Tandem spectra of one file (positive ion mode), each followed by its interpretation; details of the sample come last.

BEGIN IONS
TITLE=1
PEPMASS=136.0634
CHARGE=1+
119.037 999 C5H3N4+
136.063 488 precursor
92.026 164 C4H2N3+
120.039 71
94.041 66 C4H4N3+
109.053 64 C4H5N4+
110.037 49
END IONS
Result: Level 2: Adenine | C5H5N5 | [M+H]+ | Nc1ncnc2[nH]cnc12. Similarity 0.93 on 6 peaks. RT = 0.3 min

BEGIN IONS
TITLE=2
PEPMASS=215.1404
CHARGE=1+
116.072 999 C5H10NO2+
70.067 571 C4H8N+
125.072 475 C6H9N2O+
72.082 274 C4H10N+
126.074 56
195.078 41
END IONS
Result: C10H19N2O3+; most likely C10H18N2O3 as [M+H]+. No structure assigned. RT = 0.4 min

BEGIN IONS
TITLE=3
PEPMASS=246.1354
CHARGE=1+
200.130 999 C10H18NO3+
87.033 336
131.059 330
182.119 255 C10H16NO2+
128.108 119 C7H14NO+
86.098 116 C5H12N+
144.067 88 C6H10NO3+
228.125 78 C11H18NO4+
201.132 73
99.045 52 C5H7O2+
98.098 51 C6H12N+
126.056 50 C6H8NO2+
140.108 47 C8H14NO+
114.055 47 C5H8NO2+
84.044 41 C4H6NO+
END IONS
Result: Composition C11H20NO5+; not identified further. RT = 0.4 min.
Candidates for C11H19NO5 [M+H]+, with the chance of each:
CC(C)CC(C(=O)O)N1CC(O)CC1C(=O)O: 0.12
not listed: 0.88

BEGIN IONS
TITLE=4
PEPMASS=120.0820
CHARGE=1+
103.055 999 C8H7+
91.055 516 C7H7+
77.040 407 C6H5+
105.046 178
120.082 159 precursor
104.059 136
95.050 105
102.048 105
118.066 78
92.060 54
78.044 46
END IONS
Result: Composition C8H10N+; not identified further. RT = 0.5 min

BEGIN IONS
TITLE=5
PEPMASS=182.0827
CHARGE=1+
91.056 999 C7H7+ benzyl/tropylium
119.050 698 C8H7O+
136.077 610 C8H10NO+ tyrosine immonium
95.050 449 C6H7O+ from *c1ccc(O)cc1
123.045 446 C7H7O2+
148.041 213
107.050 196 C7H7O+ hydroxybenzyl
92.058 103
137.081 69
120.054 65
124.050 64
77.039 58 C6H5+ phenyl
118.067 55 C8H8N+
109.066 55 C7H9O+ from *Cc1ccc(O)cc1
96.055 42
112.041 41
180.067 41
END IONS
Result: [M+H]+, C9H11NO3, NC(Cc1ccc(O)cc1)C(=O)O, Tyrosine [level 2]. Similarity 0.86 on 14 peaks. RT = 0.4 min

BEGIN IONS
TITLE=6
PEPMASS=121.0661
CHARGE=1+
91.056 999 C7H7+
77.040 750 C6H5+
103.056 541 C8H7+
95.050 528 C6H7O+
105.047 477
94.041 187
78.046 178
92.061 102
104.057 81
65.038 58 C5H5+
106.046 57
102.047 55
END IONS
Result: Composition C8H9O+; not identified further. RT = 0.4 min

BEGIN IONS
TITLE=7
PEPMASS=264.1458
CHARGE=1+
200.130 999 C10H18NO3+
86.098 228 C5H12N+
131.059 220
182.119 193 C10H16NO2+
87.033 142
228.124 136 C11H18NO4+
132.103 122 C6H14NO2+
128.108 121 C7H14NO+
201.133 103
246.134 76 C11H20NO5+
98.098 58 C6H12N+
218.140 55 C10H20NO4+
126.057 42 C6H8NO2+
144.067 40
END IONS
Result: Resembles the [M+H]+ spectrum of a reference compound (CC(C)(C)C(N)C(=O)OCC(=O)C(O)C(O)C(O)CO, m/z 294.1547); the precursor differs by -CH2O. So [M+H]+ of C11H21NO6. Treat the relationship as a lead only. RT = 0.4 min

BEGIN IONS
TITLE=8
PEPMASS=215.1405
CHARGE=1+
116.072 999 C5H10NO2+ from *N1CCCC1C(=O)O
72.082 493 C4H10N+ valine immonium
70.067 367 C4H8N+ pyrrolinium (proline/pyrrolidine immonium)
117.076 50
END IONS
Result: Valylproline, C10H18N2O3, [M+H]+, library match (level 2). SMILES CC(C)C(N)C(=O)N1CCCC1C(=O)O. RT = 0.5 min

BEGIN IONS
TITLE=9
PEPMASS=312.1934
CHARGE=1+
213.125 999 C10H17N2O3+
70.066 258 C4H8N+
116.071 247 C5H10NO2+
169.136 157 C9H17N2O+
214.128 95
136.077 81
98.060 75
197.130 52 C10H17N2O2+
END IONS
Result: Level 3: C15H25N3O4 | [M+H]+ | Val-pro-pro or isomer | CC(C)C(N)C(=O)N1CCCC1C(=O)N1CCCC1C(=O)O. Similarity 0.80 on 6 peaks. RT = 0.5 min

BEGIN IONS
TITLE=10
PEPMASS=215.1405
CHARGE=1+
116.072 999 C5H10NO2+ from *N1CCCC1C(=O)O
72.082 897 C4H10N+ valine immonium
70.066 411 C4H8N+ pyrrolinium (proline/pyrrolidine immonium)
117.074 56
125.072 55 C6H9N2O+
END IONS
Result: C10H18N2O3, seen as [M+H]+. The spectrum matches Valylproline, CC(C)C(N)C(=O)N1CCCC1C(=O)O (MSI level 2). RT = 0.5 min

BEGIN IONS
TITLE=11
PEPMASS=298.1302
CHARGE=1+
234.114 999 C13H16NO3+
120.082 698 C8H10N+
132.082 456 C9H10N+
144.082 334 C10H10N+
131.058 261
162.093 210 C10H12NO+
130.066 202 C9H8N+
262.109 195 C14H16NO4+
216.103 184 C13H14NO2+
156.082 169 C11H10N+
105.071 164 C8H9+
235.117 157
103.055 148 C8H7+
91.055 142 C7H7+
87.032 141
280.119 114 C14H18NO5+
134.097 90 C9H12N+
198.093 82 C13H12NO+
END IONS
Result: C14H20NO6+; most likely C14H19NO6 as [M+H]+. No structure assigned. RT = 0.6 min.
Candidates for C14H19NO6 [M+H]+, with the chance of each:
O=C(O)C(Cc1ccccc1)NCC1(O)OCC(O)C1O: 0.28
O=CC(NC(Cc1ccccc1)C(=O)O)C(O)C(O)CO (in silico): 0.05
O=C(O)C(Cc1ccccc1)N=CC(O)C(O)C(O)CO (in silico): 0.03
not listed: 0.64

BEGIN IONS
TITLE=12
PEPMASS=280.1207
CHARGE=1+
120.082 999 C8H10N+
234.113 452 C13H16NO3+
103.055 252 C8H7+
132.081 249 C9H10N+
214.145 240
70.067 190 C4H8N+
87.033 183
131.058 166
144.082 132 C10H10N+
130.065 116
146.062 114 C9H8NO+
105.071 111 C8H9+
107.051 103 C7H7O+
162.094 101 C10H12NO+
163.089 97
246.137 87
156.079 87
145.075 81
END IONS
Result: Composition C14H18NO5+; not identified further. RT = 0.6 min

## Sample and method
Species: Zea mays
Acquired on: maXis
Preparation in this study: Foodomics extraction protocol for silage samples; LC-MS on a maXis QTOF instrument.
Material: corn silage
Treatment: after ensiling
Study: Corn silage samples 2017-2018
Tags: silage, fermented
